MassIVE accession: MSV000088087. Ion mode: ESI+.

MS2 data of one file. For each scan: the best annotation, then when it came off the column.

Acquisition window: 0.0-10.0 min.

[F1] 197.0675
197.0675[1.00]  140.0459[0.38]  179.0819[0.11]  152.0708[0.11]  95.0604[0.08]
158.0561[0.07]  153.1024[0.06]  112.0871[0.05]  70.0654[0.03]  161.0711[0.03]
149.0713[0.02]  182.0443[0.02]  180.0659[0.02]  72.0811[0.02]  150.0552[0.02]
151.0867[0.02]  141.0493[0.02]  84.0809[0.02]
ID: C7H9N4O3+; most likely C7H8N4O3 as [M+H]+. No structure assigned. Estimated probability 0.93. It comes off at 52 s.
Ranked candidates for C7H8N4O3 [M+H]+: 1,7-dimethyluric acid, Cn1c(=O)[nH]c2[nH]c(=O)n(C)c2c1=O: 0.27; 1,9-dimethyluric acid, Cn1c(=O)[nH]c2c([nH]c(=O)n2C)c1=O: 0.04; 1,3-dimethyluric acid, Cn1c(=O)c2[nH]c(=O)[nH]c2n(C)c1=O: 0.04; none of these: 0.65
Annotated peaks: m/z 70.0654 C4H8N+; m/z 95.0604 C5H7N2+; m/z 140.0459 C5H6N3O2+ (loss of C2H3NO); m/z 158.0561 C5H8N3O3+ (loss of C2HN); m/z 197.0675 C7H9N4O3+ (precursor)

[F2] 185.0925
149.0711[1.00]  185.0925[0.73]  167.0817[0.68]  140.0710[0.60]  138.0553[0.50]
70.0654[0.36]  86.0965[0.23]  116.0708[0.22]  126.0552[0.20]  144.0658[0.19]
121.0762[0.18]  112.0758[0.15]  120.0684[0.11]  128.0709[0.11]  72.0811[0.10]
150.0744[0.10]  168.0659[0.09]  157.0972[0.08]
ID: C8H13N2O3+; most likely C8H12N2O3 as [M+H]+. No structure assigned. Estimated probability 0.82. It comes off at 22 s.
Annotated peaks: m/z 70.0654 C4H8N+; m/z 72.0811 C4H10N+; m/z 86.0965 C5H12N+ (loss of C3HNO3); m/z 112.0758 C6H10NO+ (loss of C2H3NO2); m/z 116.0708 C5H10NO2+ (loss of C3H3NO); m/z 120.0684 C7H8N2+•; m/z 121.0762 C7H9N2+ (loss of CH2O2 + H2O); m/z 126.0552 C6H8NO2+ (loss of C2H5NO); m/z 128.0709 C6H10NO2+ (loss of C2H3NO); m/z 138.0553 C7H8NO2+ (loss of CH5NO); m/z 140.0710 C7H10NO2+ (loss of CH3NO); m/z 144.0658 C6H10NO3+ (loss of C2H3N); m/z 149.0711 C8H9N2O+ (loss of 2 H2O); m/z 157.0972 C7H13N2O2+ (loss of CO); m/z 167.0817 C8H11N2O2+ (loss of H2O); m/z 168.0659 C8H10NO3+ (loss of NH3); m/z 185.0925 C8H13N2O3+ (precursor)

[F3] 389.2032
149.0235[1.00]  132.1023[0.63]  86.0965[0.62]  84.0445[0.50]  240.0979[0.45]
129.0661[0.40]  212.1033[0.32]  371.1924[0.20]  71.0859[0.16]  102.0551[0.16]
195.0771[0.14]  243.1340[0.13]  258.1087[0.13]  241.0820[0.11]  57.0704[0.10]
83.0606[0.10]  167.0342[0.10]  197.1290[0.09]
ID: C16H29N4O7+; most likely C16H28N4O7 as [M+H]+. No structure assigned. Estimated probability 1.00. It comes off at 57 s.
Ranked candidates for C16H28N4O7 [M+H]+: Glu-Gln-Leu, CC(C)CC(NC(=O)C(CCC(N)=O)NC(=O)C(N)CCC(=O)O)C(=O)O: 0.18; Gln-Glu-Leu, CC(C)CC(NC(=O)C(CCC(=O)O)NC(=O)C(N)CCC(N)=O)C(=O)O: 0.06; Glu-Gln-Ile, CCC(C)C(NC(=O)C(CCC(N)=O)NC(=O)C(N)CCC(=O)O)C(=O)O: 0.04; none of these: 0.72
Annotated peaks: m/z 57.0704 C4H9+; m/z 71.0859 C5H11+; m/z 83.0606 C4H7N2+; m/z 84.0445 C4H6NO+; m/z 86.0965 C5H12N+; m/z 102.0551 C4H8NO2+; m/z 129.0661 C5H9N2O2+; m/z 132.1023 C6H14NO2+; m/z 149.0235 C8H5O3+; m/z 167.0342 C8H7O4+; m/z 195.0771 C9H11N2O3+; m/z 197.1290 C10H17N2O2+; m/z 212.1033 C9H14N3O3+; m/z 240.0979 C10H14N3O4+; m/z 241.0820 C10H13N2O5+; m/z 243.1340 C11H19N2O4+; m/z 258.1087 C10H16N3O5+; m/z 371.1924 C16H27N4O6+ (loss of H2O)

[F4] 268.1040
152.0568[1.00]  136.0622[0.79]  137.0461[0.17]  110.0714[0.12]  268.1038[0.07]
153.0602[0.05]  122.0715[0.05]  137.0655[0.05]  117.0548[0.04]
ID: C10H14N5O4+; most likely C10H13N5O4 as [M+H]+. No structure assigned. Likely class: Purine nucleosides. Estimated probability 0.98. It comes off at 21 s.
Ranked candidates for C10H13N5O4 [M+H]+: 2'-Deoxyguanosine, N=c1nc(O)c2ncn(C3CC(O)C(CO)O3)c2[nH]1: 0.14; none of these: 0.86
Annotated peaks: m/z 110.0714 C5H8N3+; m/z 117.0548 C5H9O3+; m/z 122.0715 C6H8N3+; m/z 136.0622 C5H6N5+; m/z 137.0461 C5H5N4O+; m/z 152.0568 C5H6N5O+; m/z 268.1038 C10H14N5O4+ (precursor)

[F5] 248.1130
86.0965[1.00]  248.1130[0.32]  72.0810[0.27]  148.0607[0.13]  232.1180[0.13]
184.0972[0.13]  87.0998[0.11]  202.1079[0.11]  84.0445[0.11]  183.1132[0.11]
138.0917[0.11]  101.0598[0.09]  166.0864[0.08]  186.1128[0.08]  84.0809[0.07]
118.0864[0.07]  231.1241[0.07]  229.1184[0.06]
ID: C10H18NO6+; most likely C10H17NO6 as [M+H]+. No structure assigned. Likely class: Carboxylic acids and derivatives. Estimated probability 0.97. It comes off at 20 s.
Annotated peaks: m/z 72.0810 C4H10N+; m/z 84.0445 C4H6NO+; m/z 84.0809 C5H10N+; m/z 86.0965 C5H12N+; m/z 101.0598 C5H9O2+; m/z 118.0864 C5H12NO2+; m/z 138.0917 C8H12NO+; m/z 148.0607 C5H10NO4+; m/z 166.0864 C9H12NO2+ (loss of CH6O4); m/z 184.0972 C9H14NO3+ (loss of CH2O2 + H2O); m/z 186.1128 C9H16NO3+ (loss of CH2O3); m/z 202.1079 C9H16NO4+ (loss of CH2O2); m/z 248.1130 C10H18NO6+ (precursor)

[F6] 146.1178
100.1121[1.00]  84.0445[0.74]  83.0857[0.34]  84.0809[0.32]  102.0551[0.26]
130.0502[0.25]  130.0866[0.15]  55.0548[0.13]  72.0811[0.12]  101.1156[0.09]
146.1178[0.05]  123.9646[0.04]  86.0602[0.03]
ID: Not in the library, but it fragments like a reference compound (CC(O)CNC(C)C(=O)O) offset by -1.9793 = +CH2 -O. So [M+H]+ of C7H15NO2. The link is tentative. It comes off at 38 s.
Annotated peaks: m/z 72.0811 C4H10N+ (loss of C3H6O2); m/z 84.0445 C4H6NO+ (loss of C3H10O); m/z 84.0809 C5H10N+ (loss of C2H6O2); m/z 100.1121 C6H14N+ (loss of CH2O2); m/z 102.0551 C4H8NO2+ (loss of C3H8); m/z 130.0866 C6H12NO2+ (loss of CH4); m/z 146.1178 C7H16NO2+ (precursor)

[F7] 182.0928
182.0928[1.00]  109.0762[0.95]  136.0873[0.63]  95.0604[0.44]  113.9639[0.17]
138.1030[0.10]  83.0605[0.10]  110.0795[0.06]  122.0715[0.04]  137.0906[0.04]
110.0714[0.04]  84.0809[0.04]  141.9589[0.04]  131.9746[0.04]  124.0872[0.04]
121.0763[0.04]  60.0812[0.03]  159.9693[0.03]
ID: C8H12N3O2+; most likely C8H11N3O2 as [M+H]+. No structure assigned. Estimated probability 0.95. It comes off at 13 s.
Ranked candidates for C8H11N3O2 [M+H]+: CC1NC(C(=O)O)Cc2[nH]cnc21: 0.34; CC1(C(=O)O)Cc2nc[nH]c2CN1: 0.05; none of these: 0.61
Annotated peaks: m/z 83.0605 C4H7N2+ (loss of C4H5NO2); m/z 84.0809 C5H10N+ (loss of C3H2N2O2); m/z 95.0604 C5H7N2+ (loss of C3H5NO2); m/z 109.0762 C6H9N2+ (loss of C2H3NO2); m/z 110.0714 C5H8N3+ (loss of C3H4O2); m/z 122.0715 C6H8N3+ (loss of C2H4O2); m/z 136.0873 C7H10N3+ (loss of CH2O2); m/z 138.1030 C7H12N3+ (loss of CO2); m/z 182.0928 C8H12N3O2+ (precursor)

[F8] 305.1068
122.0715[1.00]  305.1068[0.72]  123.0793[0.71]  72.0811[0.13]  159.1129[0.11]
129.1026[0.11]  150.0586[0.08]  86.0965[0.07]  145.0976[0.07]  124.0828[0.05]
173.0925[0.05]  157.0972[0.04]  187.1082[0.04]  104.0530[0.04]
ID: Ion formula C14H17N4O2S+; adduct and structure open. Likely class: Diazines. Estimated probability 0.96. It comes off at 56 s.
Ranked candidates for C14H17N4O2S [M]+: Cc1ncc(C[n+]2csc(CCOC=C=O)c2C)c(N)n1 (in silico): 0.09; CC(=O)Nc1nc(C)ncc1C[n+]1csc(CC=O)c1C (in silico): 0.09; none of these: 0.82
Annotated peaks: m/z 72.0811 C4H10N+; m/z 86.0965 C5H12N+; m/z 122.0715 C6H8N3+; m/z 123.0793 C6H9N3+•; m/z 129.1026 C6H13N2O+; m/z 145.0976 C6H13N2O2+; m/z 150.0586 C5H12NO2S+; m/z 157.0972 C7H13N2O2+; m/z 305.1068 C14H17N4O2S+ (precursor)

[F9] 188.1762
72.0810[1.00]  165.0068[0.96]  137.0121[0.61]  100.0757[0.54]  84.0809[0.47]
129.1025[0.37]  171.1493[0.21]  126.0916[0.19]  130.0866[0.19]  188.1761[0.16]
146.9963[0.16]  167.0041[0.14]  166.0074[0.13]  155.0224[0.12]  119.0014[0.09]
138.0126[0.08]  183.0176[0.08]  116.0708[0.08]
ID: C9H22N3O+; most likely C9H21N3O as [M+H]+. No structure assigned. Estimated probability 0.90. It comes off at 15 s.
Ranked candidates for C9H21N3O [M+H]+: N1-Acetylspermidine, CC(=O)NCCCNCCCCN: 0.28; none of these: 0.72
Annotated peaks: m/z 72.0810 C4H10N+; m/z 84.0809 C5H10N+; m/z 100.0757 C5H10NO+ (loss of C4H12N2); m/z 129.1025 C6H13N2O+ (loss of C3H9N); m/z 171.1493 C9H19N2O+ (loss of NH3); m/z 188.1761 C9H22N3O+ (precursor)

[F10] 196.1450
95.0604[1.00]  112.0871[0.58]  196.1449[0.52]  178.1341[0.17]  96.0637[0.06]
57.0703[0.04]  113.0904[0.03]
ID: C10H18N3O+; most likely C10H17N3O as [M+H]+. No structure assigned. Likely class: Fatty Acyls. Estimated probability 1.00. It comes off at 38 s.
Annotated peaks: m/z 95.0604 C5H7N2+; m/z 112.0871 C5H10N3+ (loss of C5H8O); m/z 178.1341 C10H16N3+ (loss of H2O); m/z 196.1449 C10H18N3O+ (precursor)

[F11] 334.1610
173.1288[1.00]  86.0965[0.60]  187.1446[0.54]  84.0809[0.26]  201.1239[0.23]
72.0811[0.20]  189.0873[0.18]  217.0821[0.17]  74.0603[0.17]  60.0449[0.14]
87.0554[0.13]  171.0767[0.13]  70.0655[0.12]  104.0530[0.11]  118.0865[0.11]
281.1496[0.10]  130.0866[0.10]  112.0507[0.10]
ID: C13H24N3O7+; most likely C13H23N3O7 as [M+H]+. No structure assigned. Estimated probability 1.00. It comes off at 27 s.
Annotated peaks: m/z 60.0449 C2H6NO+; m/z 70.0655 C4H8N+; m/z 72.0811 C4H10N+; m/z 74.0603 C3H8NO+; m/z 84.0809 C5H10N+; m/z 86.0965 C5H12N+; m/z 87.0554 C3H7N2O+; m/z 112.0507 C4H6N3O+; m/z 118.0865 C5H12NO2+; m/z 130.0866 C6H12NO2+; m/z 171.0767 C7H11N2O3+; m/z 173.1288 C8H17N2O2+; m/z 187.1446 C9H19N2O2+; m/z 189.0873 C7H13N2O4+; m/z 201.1239 C9H17N2O3+; m/z 217.0821 C8H13N2O5+

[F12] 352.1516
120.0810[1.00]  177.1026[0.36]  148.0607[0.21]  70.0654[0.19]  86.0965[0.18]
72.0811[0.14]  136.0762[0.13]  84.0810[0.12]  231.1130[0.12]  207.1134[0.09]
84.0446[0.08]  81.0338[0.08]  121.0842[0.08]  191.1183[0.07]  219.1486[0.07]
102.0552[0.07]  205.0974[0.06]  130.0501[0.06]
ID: C16H22N3O6+; most likely C16H21N3O6 as [M+H]+. No structure assigned. Estimated probability 0.97. It comes off at 55 s.
Ranked candidates for C16H21N3O6 [M+H]+: Gly-Phe-Glu, NCC(=O)NC(Cc1ccccc1)C(=O)NC(CCC(=O)O)C(=O)O: 0.06; Phe-Gly-Glu, NC(Cc1ccccc1)C(=O)NCC(=O)NC(CCC(=O)O)C(=O)O: 0.05; none of these: 0.89
Annotated peaks: m/z 70.0654 C4H8N+; m/z 72.0811 C4H10N+; m/z 81.0338 C5H5O+; m/z 84.0446 C4H6NO+; m/z 84.0810 C5H10N+; m/z 86.0965 C5H12N+; m/z 102.0552 C4H8NO2+; m/z 120.0810 C8H10N+; m/z 130.0501 C5H8NO3+; m/z 136.0762 C8H10NO+; m/z 148.0607 C5H10NO4+; m/z 177.1026 C10H13N2O+; m/z 191.1183 C11H15N2O+; m/z 205.0974 C11H13N2O2+; m/z 207.1134 C11H15N2O2+; m/z 219.1486 C13H19N2O+; m/z 231.1130 C13H15N2O2+

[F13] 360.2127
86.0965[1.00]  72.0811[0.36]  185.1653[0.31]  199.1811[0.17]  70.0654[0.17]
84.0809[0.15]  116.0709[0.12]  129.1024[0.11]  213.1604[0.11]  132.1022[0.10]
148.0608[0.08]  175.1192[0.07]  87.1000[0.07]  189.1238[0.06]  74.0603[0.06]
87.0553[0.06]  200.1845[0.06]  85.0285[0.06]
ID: C16H30N3O6+; most likely C16H29N3O6 as [M+H]+. No structure assigned. Estimated probability 0.96. It comes off at 45 s.
Ranked candidates for C16H29N3O6 [M+H]+: Leu-Val-Glu, CC(C)CC(N)C(=O)NC(C(=O)NC(CCC(=O)O)C(=O)O)C(C)C: 0.08; Val-Leu-Glu, CC(C)CC(NC(=O)C(N)C(C)C)C(=O)NC(CCC(=O)O)C(=O)O: 0.06; none of these: 0.86
Annotated peaks: m/z 70.0654 C4H8N+; m/z 72.0811 C4H10N+; m/z 74.0603 C3H8NO+; m/z 84.0809 C5H10N+; m/z 85.0285 C4H5O2+; m/z 86.0965 C5H12N+; m/z 87.0553 C3H7N2O+; m/z 116.0709 C5H10NO2+; m/z 129.1024 C6H13N2O+; m/z 132.1022 C6H14NO2+; m/z 148.0608 C5H10NO4+; m/z 185.1653 C10H21N2O+; m/z 189.1238 C8H17N2O3+; m/z 199.1811 C11H23N2O+; m/z 213.1604 C11H21N2O2+

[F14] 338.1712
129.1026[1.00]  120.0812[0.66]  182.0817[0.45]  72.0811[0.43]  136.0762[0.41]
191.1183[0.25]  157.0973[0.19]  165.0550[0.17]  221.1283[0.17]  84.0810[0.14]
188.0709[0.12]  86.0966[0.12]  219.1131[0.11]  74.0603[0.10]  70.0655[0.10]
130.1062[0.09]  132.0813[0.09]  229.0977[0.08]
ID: C16H24N3O5+; most likely C16H23N3O5 as [M+H]+. No structure assigned. Estimated probability 0.96. It comes off at 63 s.
Ranked candidates for C16H23N3O5 [M+H]+: Gly-Val-Tyr, CC(C)C(NC(=O)CN)C(=O)NC(Cc1ccc(O)cc1)C(=O)O: 0.19; Val-Gly-Tyr, CC(C)C(N)C(=O)NCC(=O)NC(Cc1ccc(O)cc1)C(=O)O: 0.04; none of these: 0.77
Annotated peaks: m/z 70.0655 C4H8N+; m/z 72.0811 C4H10N+; m/z 74.0603 C3H8NO+; m/z 84.0810 C5H10N+; m/z 86.0966 C5H12N+; m/z 120.0812 C8H10N+; m/z 129.1026 C6H13N2O+; m/z 132.0813 C9H10N+; m/z 136.0762 C8H10NO+; m/z 157.0973 C7H13N2O2+; m/z 165.0550 C9H9O3+; m/z 182.0817 C9H12NO3+; m/z 188.0709 C11H10NO2+; m/z 191.1183 C11H15N2O+; m/z 219.1131 C12H15N2O2+; m/z 221.1283 C12H17N2O2+; m/z 229.0977 C13H13N2O2+

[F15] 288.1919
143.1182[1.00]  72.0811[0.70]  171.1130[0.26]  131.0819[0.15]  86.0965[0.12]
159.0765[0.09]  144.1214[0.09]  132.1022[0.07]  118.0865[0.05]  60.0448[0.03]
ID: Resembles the [M+H]+ spectrum of Leucylvaline (CC(C)CC(N)C(=O)NC(C(=O)O)C(C)C, m/z 231.1703); the precursor differs by +C2H3NO. That gives C13H25N3O4 ([M+H]+). The formula is firmer than the structure. It comes off at 50 s.
Annotated peaks: m/z 72.0811 C4H10N+; m/z 86.0965 C5H12N+; m/z 118.0865 C5H12NO2+; m/z 131.0819 C5H11N2O2+; m/z 132.1022 C6H14NO2+; m/z 143.1182 C7H15N2O+

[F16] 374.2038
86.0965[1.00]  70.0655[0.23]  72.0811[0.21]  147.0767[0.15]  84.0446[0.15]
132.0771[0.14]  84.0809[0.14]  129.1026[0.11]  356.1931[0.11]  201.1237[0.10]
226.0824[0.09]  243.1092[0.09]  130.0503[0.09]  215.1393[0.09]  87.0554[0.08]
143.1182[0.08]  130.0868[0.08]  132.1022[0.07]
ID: C15H28N5O6+; most likely C15H27N5O6 as [M+H]+. No structure assigned. Likely class: Polypeptides. Estimated probability 0.95. It comes off at 40 s.
Annotated peaks: m/z 70.0655 C4H8N+; m/z 72.0811 C4H10N+; m/z 84.0446 C4H6NO+; m/z 84.0809 C5H10N+; m/z 86.0965 C5H12N+; m/z 87.0554 C3H7N2O+; m/z 129.1026 C6H13N2O+; m/z 130.0503 C5H8NO3+; m/z 130.0868 C6H12NO2+; m/z 132.0771 C4H10N3O2+; m/z 132.1022 C6H14NO2+; m/z 143.1182 C7H15N2O+; m/z 147.0767 C5H11N2O3+; m/z 201.1237 C9H17N2O3+; m/z 215.1393 C10H19N2O3+; m/z 226.0824 C9H12N3O4+; m/z 243.1092 C9H15N4O4+; m/z 356.1931 C15H26N5O5+ (loss of H2O)

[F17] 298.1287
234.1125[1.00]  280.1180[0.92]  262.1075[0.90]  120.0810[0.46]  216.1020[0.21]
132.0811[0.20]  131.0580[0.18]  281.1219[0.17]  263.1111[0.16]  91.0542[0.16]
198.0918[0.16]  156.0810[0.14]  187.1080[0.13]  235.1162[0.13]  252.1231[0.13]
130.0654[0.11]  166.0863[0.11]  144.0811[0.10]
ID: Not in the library, but it fragments like a known compound (O=CC(NC(Cc1ccccc1)C(=O)O)C(O)C(O)C(O)CO) offset by -30.0106 = -CH2O. Likely C14H19NO6, observed as [M+H]+. The scaffold is a hypothesis. It comes off at 33 s.
Annotated peaks: m/z 91.0542 C7H7+; m/z 120.0810 C8H10N+; m/z 130.0654 C9H8N+; m/z 132.0811 C9H10N+; m/z 144.0811 C10H10N+; m/z 156.0810 C11H10N+; m/z 166.0863 C9H12NO2+; m/z 198.0918 C13H12NO+; m/z 216.1020 C13H14NO2+ (loss of CH6O4); m/z 234.1125 C13H16NO3+ (loss of CH2O2 + H2O); m/z 252.1231 C13H18NO4+ (loss of CH2O2); m/z 262.1075 C14H16NO4+ (loss of 2 H2O); m/z 280.1180 C14H18NO5+ (loss of H2O)

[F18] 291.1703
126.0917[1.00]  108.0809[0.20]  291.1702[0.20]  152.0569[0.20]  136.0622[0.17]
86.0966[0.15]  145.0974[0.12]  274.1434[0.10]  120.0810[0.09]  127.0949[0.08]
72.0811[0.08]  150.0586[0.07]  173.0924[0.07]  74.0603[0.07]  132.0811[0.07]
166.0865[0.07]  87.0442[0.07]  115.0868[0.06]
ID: C16H23N2O3+; most likely C16H22N2O3 as [M+H]+. No structure assigned. Estimated probability 0.88. It comes off at 26 s.
Annotated peaks: m/z 72.0811 C4H10N+; m/z 74.0603 C3H8NO+; m/z 86.0966 C5H12N+; m/z 87.0442 C4H7O2+; m/z 108.0809 C7H10N+; m/z 115.0868 C5H11N2O+; m/z 120.0810 C8H10N+; m/z 126.0917 C7H12NO+; m/z 132.0811 C9H10N+; m/z 145.0974 C6H13N2O2+; m/z 166.0865 C9H12NO2+; m/z 173.0924 C7H13N2O3+; m/z 274.1434 C16H20NO3+ (loss of NH3); m/z 291.1702 C16H23N2O3+ (precursor)

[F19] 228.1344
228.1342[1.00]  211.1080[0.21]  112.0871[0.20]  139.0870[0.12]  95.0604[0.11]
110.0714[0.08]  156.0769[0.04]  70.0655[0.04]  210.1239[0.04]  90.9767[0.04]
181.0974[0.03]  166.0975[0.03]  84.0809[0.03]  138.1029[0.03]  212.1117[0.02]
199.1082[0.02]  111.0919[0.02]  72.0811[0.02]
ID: C10H18N3O3+; most likely C10H17N3O3 as [M+H]+. No structure assigned. Estimated probability 0.73. It comes off at 13 s.
Ranked candidates for C10H17N3O3 [M+H]+: NCCc1cn(C2CC(O)C(CO)O2)cn1 (in silico): 0.20; none of these: 0.80
Annotated peaks: m/z 70.0655 C4H8N+; m/z 72.0811 C4H10N+; m/z 84.0809 C5H10N+; m/z 95.0604 C5H7N2+; m/z 110.0714 C5H8N3+; m/z 111.0919 C6H11N2+; m/z 112.0871 C5H10N3+; m/z 138.1029 C7H12N3+ (loss of C3H6O3); m/z 139.0870 C7H11N2O+ (loss of C3H7NO2); m/z 156.0769 C6H10N3O2+ (loss of C4H8O); m/z 166.0975 C8H12N3O+ (loss of C2H6O2); m/z 181.0974 C9H13N2O2+ (loss of CH5NO); m/z 199.1082 C9H15N2O3+ (loss of CH3N); m/z 210.1239 C10H16N3O2+ (loss of H2O); m/z 211.1080 C10H15N2O3+ (loss of NH3); m/z 228.1342 C10H18N3O3+ (precursor)

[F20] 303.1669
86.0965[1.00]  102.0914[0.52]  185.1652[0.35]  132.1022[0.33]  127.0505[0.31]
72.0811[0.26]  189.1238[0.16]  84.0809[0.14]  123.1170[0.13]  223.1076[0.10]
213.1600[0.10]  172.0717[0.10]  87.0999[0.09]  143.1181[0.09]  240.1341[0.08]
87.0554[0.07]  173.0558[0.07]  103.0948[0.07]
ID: C12H23N4O5+; most likely C12H22N4O5 as [M+H]+. No structure assigned. Estimated probability 0.97. It comes off at 42 s.
Ranked candidates for C12H22N4O5 [M+H]+: Asn-Gly-Ile, CCC(C)C(NC(=O)CNC(=O)C(N)CC(N)=O)C(=O)O: 0.11; Asn-Gly-Leu, CC(C)CC(NC(=O)CNC(=O)C(N)CC(N)=O)C(=O)O: 0.06; none of these: 0.83
Annotated peaks: m/z 72.0811 C4H10N+; m/z 84.0809 C5H10N+; m/z 86.0965 C5H12N+; m/z 87.0554 C3H7N2O+; m/z 102.0914 C5H12NO+; m/z 123.1170 C9H15+; m/z 127.0505 C5H7N2O2+; m/z 132.1022 C6H14NO2+; m/z 143.1181 C7H15N2O+; m/z 172.0717 C6H10N3O3+; m/z 173.0558 C6H9N2O4+; m/z 185.1652 C10H21N2O+; m/z 189.1238 C8H17N2O3+; m/z 213.1600 C11H21N2O2+ (loss of CH2N2O3); m/z 223.1076 C11H15N2O3+ (loss of CH8N2O2); m/z 240.1341 C11H18N3O3+ (loss of CH5NO2)

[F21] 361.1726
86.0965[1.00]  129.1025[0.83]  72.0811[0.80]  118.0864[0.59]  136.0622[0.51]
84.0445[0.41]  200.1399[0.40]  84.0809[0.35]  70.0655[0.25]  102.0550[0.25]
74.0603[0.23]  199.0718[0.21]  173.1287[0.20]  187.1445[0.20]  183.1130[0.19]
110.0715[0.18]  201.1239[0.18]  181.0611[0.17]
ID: C14H25N4O7+; most likely C14H24N4O7 as [M+H]+. No structure assigned. Estimated probability 0.97. It comes off at 26 s.
Annotated peaks: m/z 70.0655 C4H8N+; m/z 72.0811 C4H10N+; m/z 74.0603 C3H8NO+; m/z 84.0445 C4H6NO+; m/z 84.0809 C5H10N+; m/z 86.0965 C5H12N+; m/z 102.0550 C4H8NO2+; m/z 110.0715 C5H8N3+; m/z 118.0864 C5H12NO2+; m/z 129.1025 C6H13N2O+; m/z 173.1287 C8H17N2O2+; m/z 181.0611 C8H9N2O3+; m/z 183.1130 C9H15N2O2+; m/z 187.1445 C9H19N2O2+; m/z 199.0718 C8H11N2O4+; m/z 200.1399 C9H18N3O2+; m/z 201.1239 C9H17N2O3+

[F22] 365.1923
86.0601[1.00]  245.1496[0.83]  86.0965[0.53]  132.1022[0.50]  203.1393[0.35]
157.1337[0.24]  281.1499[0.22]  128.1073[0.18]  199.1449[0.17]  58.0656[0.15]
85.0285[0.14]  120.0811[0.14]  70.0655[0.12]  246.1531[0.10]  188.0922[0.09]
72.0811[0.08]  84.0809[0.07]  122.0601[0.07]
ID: C15H29N2O8+; most likely C15H28N2O8 as [M+H]+. No structure assigned. Likely class: Carboxylic acids and derivatives. Estimated probability 0.94. It comes off at 65 s.
Annotated peaks: m/z 58.0656 C3H8N+; m/z 70.0655 C4H8N+; m/z 72.0811 C4H10N+; m/z 84.0809 C5H10N+; m/z 85.0285 C4H5O2+; m/z 86.0601 C4H8NO+; m/z 86.0965 C5H12N+; m/z 120.0811 C8H10N+; m/z 122.0601 C7H8NO+; m/z 128.1073 C7H14NO+; m/z 132.1022 C6H14NO2+; m/z 157.1337 C8H17N2O+; m/z 188.0922 C8H14NO4+; m/z 199.1449 C10H19N2O2+; m/z 203.1393 C9H19N2O3+; m/z 245.1496 C11H21N2O4+; m/z 281.1499 C14H21N2O4+ (loss of CH8O4)

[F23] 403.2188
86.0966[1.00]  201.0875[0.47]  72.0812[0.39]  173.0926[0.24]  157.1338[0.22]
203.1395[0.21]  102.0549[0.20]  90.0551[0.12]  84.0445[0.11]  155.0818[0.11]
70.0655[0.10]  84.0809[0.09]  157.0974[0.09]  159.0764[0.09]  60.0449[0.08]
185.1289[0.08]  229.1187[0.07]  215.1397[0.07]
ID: C17H31N4O7+; most likely C17H30N4O7 as [M+H]+. No structure assigned. Estimated probability 0.94. It comes off at 51 s.
Annotated peaks: m/z 60.0449 C2H6NO+; m/z 70.0655 C4H8N+; m/z 72.0812 C4H10N+; m/z 84.0445 C4H6NO+; m/z 84.0809 C5H10N+; m/z 86.0966 C5H12N+; m/z 90.0551 C3H8NO2+; m/z 102.0549 C4H8NO2+; m/z 155.0818 C7H11N2O2+; m/z 157.0974 C7H13N2O2+; m/z 157.1338 C8H17N2O+; m/z 159.0764 C6H11N2O3+; m/z 173.0926 C7H13N2O3+; m/z 185.1289 C9H17N2O2+; m/z 201.0875 C8H13N2O4+; m/z 203.1395 C9H19N2O3+; m/z 215.1397 C10H19N2O3+; m/z 229.1187 C10H17N2O4+

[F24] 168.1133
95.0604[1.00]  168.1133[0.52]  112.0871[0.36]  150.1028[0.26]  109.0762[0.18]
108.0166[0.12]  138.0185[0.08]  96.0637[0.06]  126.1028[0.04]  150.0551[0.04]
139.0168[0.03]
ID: [M+H]+ of C8H13N3O; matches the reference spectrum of CCC(=O)NCCc1c[nH]cn1. It comes off at 17 s.
Annotated peaks: m/z 95.0604 C5H7N2+ (loss of C3H7NO); m/z 109.0762 C6H9N2+ (loss of C2H5NO); m/z 112.0871 C5H10N3+ (loss of C3H4O); m/z 126.1028 C6H12N3+ (loss of C2H2O); m/z 150.1028 C8H12N3+ (loss of H2O); m/z 168.1133 C8H14N3O+ (precursor)

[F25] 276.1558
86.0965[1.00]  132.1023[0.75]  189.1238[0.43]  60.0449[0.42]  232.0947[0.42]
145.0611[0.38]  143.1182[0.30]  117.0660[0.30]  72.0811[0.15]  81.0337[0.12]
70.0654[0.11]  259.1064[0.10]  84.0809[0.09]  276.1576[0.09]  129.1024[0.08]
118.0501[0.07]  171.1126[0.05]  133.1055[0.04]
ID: C11H22N3O5+; most likely C11H21N3O5 as [M+H]+. No structure assigned. Likely class: Carboxylic acids and derivatives. Estimated probability 0.98. It comes off at 44 s.
Ranked candidates for C11H21N3O5 [M+H]+: Ser-Gly-Leu, CC(C)CC(NC(=O)CNC(=O)C(N)CO)C(=O)O: 0.45; Ser-Gly-Ile, CCC(C)C(NC(=O)CNC(=O)C(N)CO)C(=O)O: 0.05; none of these: 0.50
Annotated peaks: m/z 60.0449 C2H6NO+; m/z 70.0654 C4H8N+; m/z 72.0811 C4H10N+; m/z 81.0337 C5H5O+; m/z 84.0809 C5H10N+; m/z 86.0965 C5H12N+; m/z 117.0660 C4H9N2O2+; m/z 118.0501 C4H8NO3+; m/z 129.1024 C6H13N2O+; m/z 132.1023 C6H14NO2+; m/z 143.1182 C7H15N2O+; m/z 145.0611 C5H9N2O3+; m/z 171.1126 C8H15N2O2+; m/z 189.1238 C8H17N2O3+ (loss of C3H5NO2); m/z 276.1576 C11H22N3O5+ (precursor)

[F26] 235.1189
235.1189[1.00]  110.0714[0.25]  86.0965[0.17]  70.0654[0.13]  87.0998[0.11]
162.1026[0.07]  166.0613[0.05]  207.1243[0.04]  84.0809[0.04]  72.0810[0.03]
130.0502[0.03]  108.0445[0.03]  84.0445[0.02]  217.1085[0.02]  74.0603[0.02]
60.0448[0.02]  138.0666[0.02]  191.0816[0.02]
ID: Ion formula C11H15N4O2+; adduct and structure open. Likely class: Carboxylic acids and derivatives. Estimated probability 1.00. It comes off at 19 s.
Annotated peaks: m/z 60.0448 C2H6NO+; m/z 70.0654 C4H8N+; m/z 72.0810 C4H10N+; m/z 74.0603 C3H8NO+; m/z 84.0445 C4H6NO+; m/z 84.0809 C5H10N+; m/z 86.0965 C5H12N+; m/z 108.0445 C6H6NO+; m/z 110.0714 C5H8N3+; m/z 138.0666 C6H8N3O+ (loss of C5H7NO); m/z 162.1026 C9H12N3+ (loss of C2H3NO2); m/z 166.0613 C7H8N3O2+ (loss of C4H7N); m/z 191.0816 C10H11N2O2+ (loss of CH4N2); m/z 207.1243 C10H15N4O+ (loss of CO); m/z 217.1085 C11H13N4O+ (loss of H2O); m/z 235.1189 C11H15N4O2+ (precursor)

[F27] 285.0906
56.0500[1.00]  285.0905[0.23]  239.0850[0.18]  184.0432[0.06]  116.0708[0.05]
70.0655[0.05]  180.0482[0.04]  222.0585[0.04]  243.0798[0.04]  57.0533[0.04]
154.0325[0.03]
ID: C12H17N2O4S+; most likely C12H16N2O4S as [M+H]+. No structure assigned. Likely class: Carboxylic acids and derivatives. Estimated probability 0.99. It comes off at 38 s.
Ranked candidates for C12H16N2O4S [M+H]+: CC(=O)Nc1ccc(O)c(SCCC(N)C(=O)O)c1 (in silico): 0.22; none of these: 0.78
Annotated peaks: m/z 56.0500 C3H6N+; m/z 70.0655 C4H8N+; m/z 116.0708 C5H10NO2+; m/z 180.0482 C9H10NOS+; m/z 184.0432 C8H10NO2S+; m/z 239.0850 C11H15N2O2S+ (loss of CH2O2); m/z 285.0905 C12H17N2O4S+ (precursor)

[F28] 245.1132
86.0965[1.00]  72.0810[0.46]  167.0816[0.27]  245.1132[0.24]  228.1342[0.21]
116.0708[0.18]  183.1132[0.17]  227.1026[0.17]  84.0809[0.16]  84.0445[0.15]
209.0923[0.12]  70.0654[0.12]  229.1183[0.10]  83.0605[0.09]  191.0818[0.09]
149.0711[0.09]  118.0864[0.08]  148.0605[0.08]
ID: C10H17N2O5+; most likely C10H16N2O5 as [M+H]+. No structure assigned. Likely class: Carboxylic acids and derivatives. Estimated probability 0.84. It comes off at 19 s.
Ranked candidates for C10H16N2O5 [M+H]+: Prolylglutamic acid, O=C(O)CCC(NC(=O)C1CCCN1)C(=O)O: 0.11; none of these: 0.89
Annotated peaks: m/z 70.0654 C4H8N+; m/z 72.0810 C4H10N+; m/z 83.0605 C4H7N2+; m/z 84.0445 C4H6NO+; m/z 84.0809 C5H10N+; m/z 86.0965 C5H12N+; m/z 116.0708 C5H10NO2+; m/z 118.0864 C5H12NO2+; m/z 148.0605 C5H10NO4+ (loss of C5H7NO); m/z 149.0711 C8H9N2O+ (loss of C2H8O4); m/z 167.0816 C8H11N2O2+ (loss of C2H6O3); m/z 183.1132 C9H15N2O2+ (loss of CH2O3); m/z 191.0818 C10H11N2O2+ (loss of 3 H2O); m/z 209.0923 C10H13N2O3+ (loss of 2 H2O); m/z 227.1026 C10H15N2O4+ (loss of H2O); m/z 245.1132 C10H17N2O5+ (precursor)
